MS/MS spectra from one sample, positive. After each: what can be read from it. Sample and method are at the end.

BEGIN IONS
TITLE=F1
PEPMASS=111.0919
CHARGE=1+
111.0919 100 C6H11N2+ (precursor)
84.0812 55 C5H10N+
94.0654 40 C6H8N+
70.0657 30 C4H8N+
56.9655 18
68.0502 16 C4H6N+
79.0184 14
95.0607 11 C5H7N2+
82.0657 8 C5H8N+
96.0684 8
60.0450 8
83.0609 7 C4H7N2+
71.0737 7
71.9407 6
72.9373 6
61.0079 6
88.9214 5
END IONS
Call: Ion formula C6H11N2+; adduct and structure open. Confidence 0.98. Retention 1.9 min.

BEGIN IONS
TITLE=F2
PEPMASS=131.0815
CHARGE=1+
131.0815 100 C5H11N2O2+ (precursor)
85.0765 99 C4H9N2+
90.0554 65 C3H8NO2+
86.0605 38 C4H8NO+
86.0969 29
114.0552 28 C5H8NO2+
70.0659 19 C4H8N+
113.9641 17
72.0814 16 C4H10N+
87.0923 16 C4H11N2+
72.9378 15
87.0559 15 C3H7N2O+
89.0714 10 C3H9N2O+
113.0712 10 C5H9N2O+
116.0708 10
115.0869 10
72.0451 9 C3H6NO+
60.0452 9 C2H6NO+
END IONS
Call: Ion formula C5H11N2O2+; adduct and structure open. Confidence 1.00. Retention 2.0 min.

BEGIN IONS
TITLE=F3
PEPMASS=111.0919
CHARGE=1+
111.0918 100 C6H11N2+ (precursor)
84.0813 61 C5H10N+
70.0658 33 C4H8N+
56.9656 24
94.0654 23 C6H8N+
68.0501 13 C4H6N+
71.0610 12 C3H7N2+
70.0132 11
79.0184 10
55.0550 9 C4H7+
60.0451 9
95.0608 7 C5H7N2+
56.0503 6 C3H6N+
97.0763 6 C5H9N2+
96.0685 6
93.0452 5
69.0454 5 C3H5N2+
55.9288 4
END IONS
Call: Ion formula C6H11N2+; adduct and structure open. Confidence 0.98. Retention 2.1 min.

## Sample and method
Instrument: Q Exactive
Study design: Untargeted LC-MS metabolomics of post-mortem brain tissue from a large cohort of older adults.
Run type: blank
Dataset: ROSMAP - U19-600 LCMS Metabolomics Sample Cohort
